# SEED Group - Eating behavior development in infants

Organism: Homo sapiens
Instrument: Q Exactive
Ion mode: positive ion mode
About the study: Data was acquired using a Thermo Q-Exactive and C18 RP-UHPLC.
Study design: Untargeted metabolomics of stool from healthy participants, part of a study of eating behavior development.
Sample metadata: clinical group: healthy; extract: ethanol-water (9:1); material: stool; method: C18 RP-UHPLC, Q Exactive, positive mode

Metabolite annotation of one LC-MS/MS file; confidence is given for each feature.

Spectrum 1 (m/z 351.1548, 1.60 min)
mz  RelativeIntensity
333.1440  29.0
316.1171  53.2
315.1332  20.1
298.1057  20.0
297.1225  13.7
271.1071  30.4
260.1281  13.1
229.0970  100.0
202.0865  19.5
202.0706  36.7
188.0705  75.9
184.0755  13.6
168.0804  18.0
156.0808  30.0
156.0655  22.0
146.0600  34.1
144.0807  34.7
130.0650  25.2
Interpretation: Ion C17H23N2O6+, likely [M+H]+ of C17H22N2O6; structure open.
Assigned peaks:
  m/z 130.0650 C9H8N+
  m/z 144.0807 C10H10N+
  m/z 146.0600 C9H8NO+
  m/z 156.0655 C7H10NO3+
  m/z 156.0808 C11H10N+
  m/z 168.0804 C12H10N+
  m/z 184.0755 C12H10NO+
  m/z 188.0705 C11H10NO2+
  m/z 202.0706 C8H12NO5+
  m/z 202.0865 C12H12NO2+
  m/z 229.0970 C13H13N2O2+
  m/z 260.1281 C15H18NO3+ loss of C2H5NO3
  m/z 271.1071 C15H15N2O3+ loss of C2H8O3
  m/z 297.1225 C17H17N2O3+ loss of 3 H2O
  m/z 315.1332 C17H19N2O4+ loss of 2 H2O
  m/z 316.1171 C17H18NO5+ loss of H2O + NH3
  m/z 333.1440 C17H21N2O5+ loss of H2O

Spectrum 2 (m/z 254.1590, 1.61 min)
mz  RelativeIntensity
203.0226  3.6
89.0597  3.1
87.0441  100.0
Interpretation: Ion C10H24NO6+, likely [M+NH4]+ of C10H20O6; structure open.
Assigned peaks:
  m/z 87.0441 C4H7O2+
Structure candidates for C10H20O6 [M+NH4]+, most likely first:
  2-[2-[2-(2-hydroxyethoxy)ethoxy]ethoxy]ethyl acetate, CC(=O)OCCOCCOCCOCCO (in silico), p=0.16
  1,4,7,10,13-pentaoxacyclopentadecan-2-ol, OC1COCCOCCOCCOCCO1, p=0.04
  not listed, p=0.80

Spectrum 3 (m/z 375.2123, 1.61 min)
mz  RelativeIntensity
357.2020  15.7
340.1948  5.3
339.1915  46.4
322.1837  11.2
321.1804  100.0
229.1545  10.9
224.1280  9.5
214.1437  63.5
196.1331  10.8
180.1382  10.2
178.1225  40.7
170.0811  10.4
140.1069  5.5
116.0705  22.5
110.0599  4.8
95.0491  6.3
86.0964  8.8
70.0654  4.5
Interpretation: Ion C17H31N2O7+, likely [M+H]+ of C17H30N2O7; structure open.
Assigned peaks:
  m/z 70.0654 C4H8N+
  m/z 86.0964 C5H12N+
  m/z 95.0491 C6H7O+
  m/z 110.0599 C6H8NO+
  m/z 116.0705 C5H10NO2+
  m/z 140.1069 C8H14NO+
  m/z 170.0811 C8H12NO3+
  m/z 178.1225 C11H16NO+
  m/z 180.1382 C11H18NO+
  m/z 196.1331 C11H18NO2+
  m/z 214.1437 C11H20NO3+
  m/z 224.1280 C12H18NO3+
  m/z 229.1545 C11H21N2O3+
  m/z 321.1804 C17H25N2O4+ loss of 3 H2O
  m/z 339.1915 C17H27N2O5+ loss of 2 H2O
  m/z 357.2020 C17H29N2O6+ loss of H2O

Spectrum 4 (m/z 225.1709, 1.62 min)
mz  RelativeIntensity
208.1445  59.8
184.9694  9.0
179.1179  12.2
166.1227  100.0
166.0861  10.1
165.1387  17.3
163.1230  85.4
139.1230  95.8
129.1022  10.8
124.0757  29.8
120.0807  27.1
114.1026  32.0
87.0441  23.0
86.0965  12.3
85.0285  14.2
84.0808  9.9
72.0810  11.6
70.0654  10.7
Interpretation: Ion C11H21N4O+, likely [M+H]+ of C11H20N4O; structure open.
Assigned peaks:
  m/z 70.0654 C4H8N+
  m/z 72.0810 C4H10N+
  m/z 84.0808 C5H10N+
  m/z 86.0965 C5H12N+
  m/z 114.1026 C5H12N3+
  m/z 120.0807 C8H10N+
  m/z 124.0757 C7H10NO+
  m/z 129.1022 C6H13N2O+ loss of C5H8N2
  m/z 139.1230 C8H15N2+ loss of C3H6N2O
  m/z 163.1230 C10H15N2+ loss of CH6N2O
  m/z 165.1387 C10H17N2+ loss of CH4N2O
  m/z 166.1227 C10H16NO+ loss of CH5N3
  m/z 179.1179 C10H15N2O+ loss of CH6N2
  m/z 208.1445 C11H18N3O+ loss of NH3

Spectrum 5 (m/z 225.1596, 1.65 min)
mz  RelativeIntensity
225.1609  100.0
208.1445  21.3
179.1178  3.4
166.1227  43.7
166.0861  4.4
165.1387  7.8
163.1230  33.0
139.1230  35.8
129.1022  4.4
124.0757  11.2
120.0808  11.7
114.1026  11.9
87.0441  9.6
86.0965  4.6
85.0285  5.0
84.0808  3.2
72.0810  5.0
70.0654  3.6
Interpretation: Composition C12H21N2O2+; not identified further.
Assigned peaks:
  m/z 70.0654 C4H8N+
  m/z 72.0810 C4H10N+
  m/z 84.0808 C5H10N+
  m/z 85.0285 C4H5O2+
  m/z 86.0965 C5H12N+
  m/z 87.0441 C4H7O2+
  m/z 120.0808 C8H10N+
  m/z 124.0757 C7H10NO+
  m/z 129.1022 C6H13N2O+ loss of C6H8O
  m/z 139.1230 C8H15N2+ loss of C4H6O2
  m/z 163.1230 C10H15N2+ loss of C2H6O2
  m/z 165.1387 C10H17N2+ loss of C2H4O2
  m/z 166.0861 C9H12NO2+ loss of C3H9N
  m/z 166.1227 C10H16NO+ loss of C2H5NO
  m/z 179.1178 C10H15N2O+ loss of C2H6O
  m/z 225.1609 precursor

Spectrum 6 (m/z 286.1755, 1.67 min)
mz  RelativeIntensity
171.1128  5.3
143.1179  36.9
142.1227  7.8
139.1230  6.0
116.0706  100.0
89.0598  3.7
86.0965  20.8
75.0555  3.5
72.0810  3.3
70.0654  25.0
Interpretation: Composition C13H24N3O4+; not identified further. Class: Carboxylic acids and derivatives.
Assigned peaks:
  m/z 70.0654 C4H8N+
  m/z 86.0965 C5H12N+
  m/z 116.0706 C5H10NO2+
  m/z 139.1230 C8H15N2+
  m/z 142.1227 C8H16NO+
  m/z 143.1179 C7H15N2O+
  m/z 171.1128 C8H15N2O2+

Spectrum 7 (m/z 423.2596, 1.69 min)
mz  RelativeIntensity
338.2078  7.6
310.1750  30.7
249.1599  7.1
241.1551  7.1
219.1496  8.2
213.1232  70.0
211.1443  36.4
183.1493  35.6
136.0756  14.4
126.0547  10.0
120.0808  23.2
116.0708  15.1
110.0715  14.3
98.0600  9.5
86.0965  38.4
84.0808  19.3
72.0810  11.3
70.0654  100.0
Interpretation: Ion C21H35N4O5+, likely [M+H]+ of C21H34N4O5; structure open. Class: Polypeptides.
Assigned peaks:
  m/z 70.0654 C4H8N+
  m/z 72.0810 C4H10N+
  m/z 84.0808 C5H10N+
  m/z 86.0965 C5H12N+
  m/z 98.0600 C5H8NO+
  m/z 110.0715 C5H8N3+
  m/z 116.0708 C5H10NO2+
  m/z 120.0808 C8H10N+
  m/z 126.0547 C6H8NO2+
  m/z 136.0756 C8H10NO+
  m/z 183.1493 C10H19N2O+
  m/z 211.1443 C11H19N2O2+
  m/z 213.1232 C10H17N2O3+
  m/z 219.1496 C13H19N2O+
  m/z 241.1551 C12H21N2O3+
  m/z 249.1599 C14H21N2O2+
  m/z 310.1750 C15H24N3O4+
  m/z 338.2078 C17H28N3O4+ loss of C4H7NO
Structure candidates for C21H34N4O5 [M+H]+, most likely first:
  CC(C)CC(N)C(=O)N1CCCC1C(=O)N1CCCC1C(=O)N1CCCC1C(=O)O (in silico), p=0.12
  CCC(C)C(N)C(=O)N1CCCC1C(=O)N1CCCC1C(=O)N1CCCC1C(=O)O (in silico), p=0.09
  not listed, p=0.79

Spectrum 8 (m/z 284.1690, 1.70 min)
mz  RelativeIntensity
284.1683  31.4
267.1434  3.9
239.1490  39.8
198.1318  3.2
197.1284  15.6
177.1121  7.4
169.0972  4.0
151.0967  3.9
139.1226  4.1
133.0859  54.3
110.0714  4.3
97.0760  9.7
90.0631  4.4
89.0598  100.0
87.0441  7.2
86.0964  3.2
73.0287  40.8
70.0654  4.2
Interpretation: Ion C11H26NO7+, likely [M+NH4]+ of C11H22O7; structure open.
Assigned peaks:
  m/z 73.0287 C3H5O2+
  m/z 87.0441 C4H7O2+
  m/z 89.0598 C4H9O2+
  m/z 177.1121 C8H17O4+
  m/z 239.1490 C10H23O6+ loss of CH3NO
  m/z 284.1683 precursor
Structure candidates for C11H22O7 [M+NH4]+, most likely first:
  O=COCCOCCOCCOCCOCCO (in silico), p=0.21
  not listed, p=0.79

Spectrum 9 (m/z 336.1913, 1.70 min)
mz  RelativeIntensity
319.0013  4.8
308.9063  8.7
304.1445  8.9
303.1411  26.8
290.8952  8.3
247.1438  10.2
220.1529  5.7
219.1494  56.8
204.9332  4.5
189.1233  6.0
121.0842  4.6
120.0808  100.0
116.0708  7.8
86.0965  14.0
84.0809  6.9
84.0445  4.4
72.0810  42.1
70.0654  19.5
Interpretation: Ion C17H26N3O4+, likely [M+H]+ of C17H25N3O4; structure open.
Assigned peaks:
  m/z 70.0654 C4H8N+
  m/z 72.0810 C4H10N+
  m/z 84.0445 C4H6NO+
  m/z 84.0809 C5H10N+
  m/z 86.0965 C5H12N+
  m/z 116.0708 C5H10NO2+
  m/z 120.0808 C8H10N+
  m/z 189.1233 C8H17N2O3+
  m/z 219.1494 C13H19N2O+
  m/z 247.1438 C14H19N2O2+ loss of C3H7NO2
Structure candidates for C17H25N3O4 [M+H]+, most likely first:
  Phe-Val-Ala, CC(NC(=O)C(NC(=O)C(N)Cc1ccccc1)C(C)C)C(=O)O, p=0.45
  Phe-Ala-Val, CC(NC(=O)C(N)Cc1ccccc1)C(=O)NC(C(=O)O)C(C)C, p=0.08
  not listed, p=0.47

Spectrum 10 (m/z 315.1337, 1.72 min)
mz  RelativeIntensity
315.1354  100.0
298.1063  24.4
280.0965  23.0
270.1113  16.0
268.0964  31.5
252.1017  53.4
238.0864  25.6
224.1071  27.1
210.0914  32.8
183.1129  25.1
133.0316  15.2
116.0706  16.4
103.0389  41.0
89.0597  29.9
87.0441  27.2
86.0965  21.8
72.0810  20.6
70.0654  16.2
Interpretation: Ion formula probably C17H19N2O4+.
Assigned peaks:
  m/z 70.0654 C4H8N+
  m/z 72.0810 C4H10N+
  m/z 86.0965 C5H12N+
  m/z 87.0441 C4H7O2+
  m/z 103.0389 C4H7O3+
  m/z 116.0706 C5H10NO2+
  m/z 183.1129 C9H15N2O2+
  m/z 210.0914 C14H12NO+
  m/z 224.1071 C15H14NO+ loss of C2H5NO3
  m/z 238.0864 C15H12NO2+ loss of C2H7NO2
  m/z 252.1017 C16H14NO2+ loss of CH5NO2
  m/z 268.0964 C16H14NO3+ loss of CH5NO
  m/z 270.1113 C16H16NO3+ loss of CH3NO
  m/z 280.0965 C17H14NO3+ loss of H2O + NH3
  m/z 298.1063 C17H16NO4+ loss of NH3
  m/z 315.1354 precursor

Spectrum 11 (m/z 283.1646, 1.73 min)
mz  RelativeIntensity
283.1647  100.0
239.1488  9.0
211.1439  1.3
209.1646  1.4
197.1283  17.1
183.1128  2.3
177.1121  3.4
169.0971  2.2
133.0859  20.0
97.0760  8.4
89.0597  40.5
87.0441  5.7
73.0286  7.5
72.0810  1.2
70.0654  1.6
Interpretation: Ion formula probably C14H23N2O4+. Another ion of the same compound would help confirm this.
Assigned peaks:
  m/z 73.0286 C3H5O2+
  m/z 87.0441 C4H7O2+
  m/z 97.0760 C5H9N2+
  m/z 169.0971 C8H13N2O2+
  m/z 183.1128 C9H15N2O2+
  m/z 197.1283 C10H17N2O2+ loss of C4H6O2
  m/z 283.1647 precursor

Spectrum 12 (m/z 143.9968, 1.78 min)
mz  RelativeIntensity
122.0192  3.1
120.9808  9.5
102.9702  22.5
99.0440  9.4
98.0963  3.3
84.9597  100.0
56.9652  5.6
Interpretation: Unassigned.

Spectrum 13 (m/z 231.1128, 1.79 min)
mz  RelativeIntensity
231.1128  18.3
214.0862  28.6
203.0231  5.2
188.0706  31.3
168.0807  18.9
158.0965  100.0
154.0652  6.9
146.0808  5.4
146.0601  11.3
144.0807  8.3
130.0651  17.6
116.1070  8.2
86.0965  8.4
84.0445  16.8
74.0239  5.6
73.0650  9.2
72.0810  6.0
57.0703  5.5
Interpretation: Level 3: C13H14N2O2 | [M+H]+ | Tetrahydroharman-3-carboxylic acid or isomer | CC1NC(C(=O)O)Cc2c1[nH]c1ccccc21.
Assigned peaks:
  m/z 74.0239 C2H4NO2+
  m/z 130.0651 C9H8N+
  m/z 144.0807 C10H10N+ loss of C3H5NO2
  m/z 146.0601 C9H8NO+ loss of C4H7NO
  m/z 154.0652 C11H8N+ loss of C2H7NO2
  m/z 158.0965 C11H12N+ loss of C2H3NO2
  m/z 168.0807 C12H10N+ loss of CH5NO2
  m/z 188.0706 C11H10NO2+ loss of C2H5N
  m/z 214.0862 C13H12NO2+ loss of NH3
  m/z 231.1128 precursor

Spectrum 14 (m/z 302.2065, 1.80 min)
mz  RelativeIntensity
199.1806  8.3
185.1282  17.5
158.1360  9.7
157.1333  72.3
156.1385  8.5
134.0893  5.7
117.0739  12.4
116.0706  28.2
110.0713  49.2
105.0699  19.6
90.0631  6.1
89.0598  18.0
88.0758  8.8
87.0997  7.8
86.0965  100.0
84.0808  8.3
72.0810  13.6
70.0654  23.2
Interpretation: Ion C14H28N3O4+, likely [M+H]+ of C14H27N3O4; structure open.
Assigned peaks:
  m/z 70.0654 C4H8N+
  m/z 72.0810 C4H10N+
  m/z 84.0808 C5H10N+
  m/z 86.0965 C5H12N+
  m/z 88.0758 C4H10NO+
  m/z 105.0699 C8H9+
  m/z 110.0713 C5H8N3+
  m/z 116.0706 C5H10NO2+
  m/z 156.1385 C9H18NO+
  m/z 157.1333 C8H17N2O+
  m/z 185.1282 C9H17N2O2+
  m/z 199.1806 C11H23N2O+
Structure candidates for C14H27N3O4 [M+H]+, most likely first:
  Ala-Ile-Val, CCC(C)C(NC(=O)C(C)N)C(=O)NC(C(=O)O)C(C)C, p=0.10
  Ala-Leu-Val, CC(C)CC(NC(=O)C(C)N)C(=O)NC(C(=O)O)C(C)C, p=0.05
  not listed, p=0.85

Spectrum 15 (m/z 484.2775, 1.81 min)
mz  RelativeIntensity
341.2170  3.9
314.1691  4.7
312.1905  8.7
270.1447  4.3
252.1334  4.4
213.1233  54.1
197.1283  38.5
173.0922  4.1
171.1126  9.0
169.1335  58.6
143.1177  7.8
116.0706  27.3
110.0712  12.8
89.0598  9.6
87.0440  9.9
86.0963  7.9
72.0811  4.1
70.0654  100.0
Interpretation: Ion C22H38N5O7+, likely [M+H]+ of C22H37N5O7; structure open. Class: Polypeptides.
Assigned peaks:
  m/z 70.0654 C4H8N+
  m/z 72.0811 C4H10N+
  m/z 86.0963 C5H12N+
  m/z 87.0440 C4H7O2+
  m/z 89.0598 C4H9O2+
  m/z 110.0712 C5H8N3+
  m/z 116.0706 C5H10NO2+
  m/z 143.1177 C7H15N2O+
  m/z 169.1335 C9H17N2O+
  m/z 171.1126 C8H15N2O2+
  m/z 173.0922 C7H13N2O3+
  m/z 197.1283 C10H17N2O2+
  m/z 213.1233 C10H17N2O3+
  m/z 252.1334 C12H18N3O3+
  m/z 270.1447 C12H20N3O4+
  m/z 312.1905 C15H26N3O4+

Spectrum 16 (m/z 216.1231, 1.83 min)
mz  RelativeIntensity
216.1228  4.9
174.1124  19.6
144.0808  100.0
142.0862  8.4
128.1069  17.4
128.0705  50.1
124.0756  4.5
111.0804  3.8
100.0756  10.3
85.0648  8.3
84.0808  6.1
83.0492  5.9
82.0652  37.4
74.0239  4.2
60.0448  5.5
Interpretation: Composition C10H18NO4+; not identified further. Class: Carboxylic acids and derivatives.
Assigned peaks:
  m/z 60.0448 C2H6NO+
  m/z 74.0239 C2H4NO2+
  m/z 82.0652 C5H8N+
  m/z 83.0492 C5H7O+
  m/z 84.0808 C5H10N+
  m/z 85.0648 C5H9O+
  m/z 100.0756 C5H10NO+
  m/z 124.0756 C7H10NO+ loss of C3H8O3
  m/z 128.0705 C6H10NO2+ loss of C4H8O2
  m/z 128.1069 C7H14NO+ loss of C3H4O3
  m/z 142.0862 C7H12NO2+ loss of C3H6O2
  m/z 144.0808 C10H10N+ loss of H8O4
  m/z 174.1124 C8H16NO3+ loss of C2H2O
  m/z 216.1228 precursor

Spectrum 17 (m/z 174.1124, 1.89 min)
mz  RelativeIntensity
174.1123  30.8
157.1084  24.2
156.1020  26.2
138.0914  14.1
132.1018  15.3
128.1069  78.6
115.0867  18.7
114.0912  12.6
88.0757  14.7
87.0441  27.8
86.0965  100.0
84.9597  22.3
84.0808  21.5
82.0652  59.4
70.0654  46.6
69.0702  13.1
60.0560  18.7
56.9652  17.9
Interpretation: Composition C8H16NO3+; not identified further.
Assigned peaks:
  m/z 69.0702 C5H9+
  m/z 70.0654 C4H8N+
  m/z 82.0652 C5H8N+ loss of C3H8O3
  m/z 84.0808 C5H10N+ loss of C3H6O3
  m/z 86.0965 C5H12N+ loss of C3H4O3
  m/z 87.0441 C4H7O2+ loss of C4H9NO
  m/z 88.0757 C4H10NO+ loss of C4H6O2
  m/z 114.0912 C6H12NO+ loss of C2H4O2
  m/z 128.1069 C7H14NO+ loss of CH2O2
  m/z 132.1018 C6H14NO2+ loss of C2H2O
  m/z 138.0914 C8H12NO+ loss of 2 H2O
  m/z 156.1020 C8H14NO2+ loss of H2O
  m/z 174.1123 precursor

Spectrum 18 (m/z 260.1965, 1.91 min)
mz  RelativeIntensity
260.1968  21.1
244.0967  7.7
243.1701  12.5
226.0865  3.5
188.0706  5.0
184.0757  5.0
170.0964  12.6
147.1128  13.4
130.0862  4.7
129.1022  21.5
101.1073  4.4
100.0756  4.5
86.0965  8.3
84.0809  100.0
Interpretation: [M+H]+ of C12H25N3O3. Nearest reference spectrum H-Lys-Leu-OH, O=C(NC(CC(C)C)C(=O)O)C(N)CCCCN; the fit is partial, so an isomer is as likely. The spectrum does not separate it from Lysyl-Isoleucine (CCC(C)C(NC(=O)C(N)CCCCN)C(=O)O).
Assigned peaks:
  m/z 84.0809 C5H10N+
  m/z 86.0965 C5H12N+
  m/z 101.1073 C5H13N2+
  m/z 129.1022 C6H13N2O+
  m/z 130.0862 C6H12NO2+
  m/z 147.1128 C6H15N2O2+
  m/z 243.1701 C12H23N2O3+ loss of NH3
  m/z 260.1968 precursor

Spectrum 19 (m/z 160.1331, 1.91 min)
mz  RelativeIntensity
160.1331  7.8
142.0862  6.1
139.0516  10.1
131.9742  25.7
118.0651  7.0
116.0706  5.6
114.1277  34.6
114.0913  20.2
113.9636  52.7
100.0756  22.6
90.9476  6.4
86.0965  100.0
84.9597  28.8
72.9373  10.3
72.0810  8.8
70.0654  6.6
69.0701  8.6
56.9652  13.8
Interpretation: Composition C8H18NO2+; not identified further.
Assigned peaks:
  m/z 69.0701 C5H9+ loss of C3H9NO2
  m/z 70.0654 C4H8N+ loss of C4H10O2
  m/z 72.0810 C4H10N+ loss of C4H8O2
  m/z 86.0965 C5H12N+ loss of C3H6O2
  m/z 100.0756 C5H10NO+ loss of C3H8O
  m/z 114.0913 C6H12NO+ loss of C2H6O
  m/z 114.1277 C7H16N+ loss of CH2O2
  m/z 116.0706 C5H10NO2+ loss of C3H8
  m/z 160.1331 precursor

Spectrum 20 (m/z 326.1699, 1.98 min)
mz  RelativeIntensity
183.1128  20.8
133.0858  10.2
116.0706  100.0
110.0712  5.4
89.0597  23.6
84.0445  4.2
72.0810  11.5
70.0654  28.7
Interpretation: Composition C15H24N3O5+; not identified further.
Assigned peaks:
  m/z 70.0654 C4H8N+
  m/z 72.0810 C4H10N+
  m/z 84.0445 C4H6NO+
  m/z 89.0597 C4H9O2+
  m/z 110.0712 C5H8N3+
  m/z 116.0706 C5H10NO2+
  m/z 183.1128 C9H15N2O2+
Structure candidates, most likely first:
  Glu-Val-Pro, CC(C)C(NC(=O)C(N)CCC(=O)O)C(=O)N1CCCC1C(=O)O as [M+H-H2O]+, p=0.10
  CC(C)C(NC(=O)C1CCC(=O)N1)C(=O)N1CCCC1C(=O)O as [M+H]+ (in silico), p=0.07
  not listed, p=0.83

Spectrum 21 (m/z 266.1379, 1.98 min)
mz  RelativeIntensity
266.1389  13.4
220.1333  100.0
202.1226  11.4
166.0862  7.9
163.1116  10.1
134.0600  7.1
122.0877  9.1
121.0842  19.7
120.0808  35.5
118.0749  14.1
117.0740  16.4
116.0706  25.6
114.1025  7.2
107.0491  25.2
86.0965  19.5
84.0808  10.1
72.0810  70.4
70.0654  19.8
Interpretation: Composition C14H20NO4+; not identified further.
Assigned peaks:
  m/z 70.0654 C4H8N+
  m/z 72.0810 C4H10N+
  m/z 84.0808 C5H10N+
  m/z 86.0965 C5H12N+
  m/z 107.0491 C7H7O+
  m/z 116.0706 C5H10NO2+
  m/z 120.0808 C8H10N+
  m/z 134.0600 C8H8NO+
  m/z 163.1116 C11H15O+
  m/z 166.0862 C9H12NO2+
  m/z 202.1226 C13H16NO+ loss of CH2O2 + H2O
  m/z 220.1333 C13H18NO2+ loss of CH2O2
  m/z 266.1389 precursor

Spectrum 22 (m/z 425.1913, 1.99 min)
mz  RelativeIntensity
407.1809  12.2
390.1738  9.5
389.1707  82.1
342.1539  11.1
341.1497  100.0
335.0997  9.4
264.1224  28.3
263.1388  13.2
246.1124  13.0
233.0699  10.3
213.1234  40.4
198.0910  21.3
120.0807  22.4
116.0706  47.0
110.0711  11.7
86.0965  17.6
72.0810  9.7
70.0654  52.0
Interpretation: Ion C20H29N2O8+, likely [M+H]+ of C20H28N2O8; structure open. Class: Carboxylic acids and derivatives.
Assigned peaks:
  m/z 70.0654 C4H8N+
  m/z 72.0810 C4H10N+
  m/z 86.0965 C5H12N+
  m/z 116.0706 C5H10NO2+
  m/z 120.0807 C8H10N+
  m/z 198.0910 C13H12NO+
  m/z 213.1234 C10H17N2O3+
  m/z 233.0699 C15H9N2O+
  m/z 246.1124 C14H16NO3+
  m/z 263.1388 C14H19N2O3+
  m/z 264.1224 C14H18NO4+
  m/z 341.1497 C19H21N2O4+ loss of CH8O4
  m/z 389.1707 C20H25N2O6+ loss of 2 H2O
  m/z 407.1809 C20H27N2O7+ loss of H2O
Structure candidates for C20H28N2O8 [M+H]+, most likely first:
  O=C(CNC(Cc1ccccc1)C(=O)N1CCCC1C(=O)O)C(O)C(O)C(O)CO (in silico), p=0.13
  O=C(O)C1CCCN1C(=O)C(Cc1ccccc1)NCC1(O)OC(CO)C(O)C1O (in silico), p=0.04
  not listed, p=0.83

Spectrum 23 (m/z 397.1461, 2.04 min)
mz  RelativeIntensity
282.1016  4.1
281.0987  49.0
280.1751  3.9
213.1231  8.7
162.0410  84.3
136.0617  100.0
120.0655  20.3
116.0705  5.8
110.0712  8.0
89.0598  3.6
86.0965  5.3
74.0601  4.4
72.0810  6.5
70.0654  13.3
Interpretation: Ion C15H21N6O7+, likely [M+H]+ of C15H20N6O7; structure open. Class: Purine nucleosides.
Assigned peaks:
  m/z 70.0654 C4H8N+
  m/z 72.0810 C4H10N+
  m/z 74.0601 C3H8NO+
  m/z 86.0965 C5H12N+
  m/z 110.0712 C5H8N3+
  m/z 116.0705 C5H10NO2+
  m/z 120.0655 C4H10NO3+
  m/z 136.0617 C5H6N5+
  m/z 162.0410 C6H4N5O+
  m/z 213.1231 C10H17N2O3+
  m/z 281.0987 C10H13N6O4+
Structure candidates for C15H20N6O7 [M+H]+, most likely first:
  CC(O)C(NC(=O)Nc1ncnc2c1ncn2C1CC(O)C(CO)O1)C(=O)O (in silico), p=0.22
  not listed, p=0.78

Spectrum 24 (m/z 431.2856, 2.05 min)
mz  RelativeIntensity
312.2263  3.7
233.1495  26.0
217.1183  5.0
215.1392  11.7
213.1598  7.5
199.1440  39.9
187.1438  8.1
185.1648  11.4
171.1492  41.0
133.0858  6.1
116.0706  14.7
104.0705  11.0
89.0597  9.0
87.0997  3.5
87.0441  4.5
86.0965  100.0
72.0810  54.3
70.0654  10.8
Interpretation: Ion C20H39N4O6+, likely [M+H]+ of C20H38N4O6; structure open.
Assigned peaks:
  m/z 70.0654 C4H8N+
  m/z 72.0810 C4H10N+
  m/z 86.0965 C5H12N+
  m/z 87.0441 C4H7O2+
  m/z 89.0597 C4H9O2+
  m/z 104.0705 C4H10NO2+
  m/z 116.0706 C5H10NO2+
  m/z 171.1492 C9H19N2O+
  m/z 185.1648 C10H21N2O+
  m/z 187.1438 C9H19N2O2+
  m/z 199.1440 C10H19N2O2+
  m/z 213.1598 C11H21N2O2+
  m/z 215.1392 C10H19N2O3+
  m/z 217.1183 C9H17N2O4+
  m/z 233.1495 C10H21N2O4+

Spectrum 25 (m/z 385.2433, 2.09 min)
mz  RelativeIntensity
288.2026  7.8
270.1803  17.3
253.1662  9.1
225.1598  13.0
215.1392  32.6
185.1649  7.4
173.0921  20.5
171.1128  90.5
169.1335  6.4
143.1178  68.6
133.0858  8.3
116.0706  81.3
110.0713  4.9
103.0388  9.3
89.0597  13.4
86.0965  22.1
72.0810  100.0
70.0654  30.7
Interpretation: Ion C18H33N4O5+, likely [M+H]+ of C18H32N4O5; structure open.
Assigned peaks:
  m/z 70.0654 C4H8N+
  m/z 72.0810 C4H10N+
  m/z 86.0965 C5H12N+
  m/z 103.0388 C4H7O3+
  m/z 110.0713 C5H8N3+
  m/z 116.0706 C5H10NO2+
  m/z 143.1178 C7H15N2O+
  m/z 169.1335 C9H17N2O+
  m/z 171.1128 C8H15N2O2+
  m/z 173.0921 C7H13N2O3+
  m/z 185.1649 C10H21N2O+
  m/z 215.1392 C10H19N2O3+
  m/z 225.1598 C12H21N2O2+
  m/z 253.1662 C12H21N4O2+
  m/z 270.1803 C13H24N3O3+

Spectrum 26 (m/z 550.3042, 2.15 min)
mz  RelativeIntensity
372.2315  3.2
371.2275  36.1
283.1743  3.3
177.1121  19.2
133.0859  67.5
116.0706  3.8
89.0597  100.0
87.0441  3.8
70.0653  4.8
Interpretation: Ion C22H48NO14+, likely [M+NH4]+ of C22H44O14; structure open.
Assigned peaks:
  m/z 89.0597 C4H9O2+
  m/z 177.1121 C8H17O4+
  m/z 371.2275 C16H35O9+
Structure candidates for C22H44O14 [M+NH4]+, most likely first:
  OCCOCCOCCOCCOCCOCCOCCOCCOC1OC(CO)C(O)C(O)C1O (in silico), p=0.20
  not listed, p=0.80

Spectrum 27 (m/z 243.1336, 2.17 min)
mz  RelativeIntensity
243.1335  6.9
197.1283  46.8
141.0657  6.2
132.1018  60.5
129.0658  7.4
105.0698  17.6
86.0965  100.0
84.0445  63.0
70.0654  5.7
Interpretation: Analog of Pyroglutamylvaline (CC(C)C(NC(=O)C1CCC(=O)N1)C(=O)O); mass difference +14.0157, +CH2. Likely C11H18N2O4, observed as [M+H]+. Suggests one more CH2 (methylated form or homolog). Treat the relationship as a lead only.
Assigned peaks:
  m/z 70.0654 C4H8N+
  m/z 84.0445 C4H6NO+
  m/z 86.0965 C5H12N+
  m/z 129.0658 C5H9N2O2+
  m/z 132.1018 C6H14NO2+
  m/z 197.1283 C10H17N2O2+ loss of CH2O2
  m/z 243.1335 precursor

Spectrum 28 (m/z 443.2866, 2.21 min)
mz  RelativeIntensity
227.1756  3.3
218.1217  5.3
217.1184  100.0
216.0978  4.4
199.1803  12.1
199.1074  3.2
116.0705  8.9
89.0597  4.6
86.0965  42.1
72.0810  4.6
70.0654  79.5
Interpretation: Ion C21H39N4O6+, likely [M+H]+ of C21H38N4O6; structure open.
Assigned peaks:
  m/z 70.0654 C4H8N+
  m/z 72.0810 C4H10N+
  m/z 86.0965 C5H12N+
  m/z 116.0705 C5H10NO2+
  m/z 199.1803 C11H23N2O+
  m/z 216.0978 C8H14N3O4+
  m/z 217.1184 C9H17N2O4+
Structure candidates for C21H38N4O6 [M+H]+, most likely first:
  CCC(C)C(N)C(=O)NC(C(=O)N1CCCC1C(=O)NC(C(=O)O)C(C)O)C(C)CC (in silico), p=0.05
  CCC(C)C(NC(=O)C(N)CC(C)C)C(=O)N1CCCC1C(=O)NC(C(=O)O)C(C)O (in silico), p=0.04
  CCC(C)C(N)C(=O)NC(CC(C)C)C(=O)N1CCCC1C(=O)NC(C(=O)O)C(C)O (in silico), p=0.03
  not listed, p=0.88

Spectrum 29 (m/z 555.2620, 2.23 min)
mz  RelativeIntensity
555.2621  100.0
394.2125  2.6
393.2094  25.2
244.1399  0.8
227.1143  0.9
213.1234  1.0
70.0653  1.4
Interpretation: Ion C22H44NaO14+, likely [M+Na]+ of C22H44O14; structure open. Another ion of the same compound would help confirm this.
Assigned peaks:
  m/z 393.2094 C16H34NaO9+
  m/z 555.2621 precursor
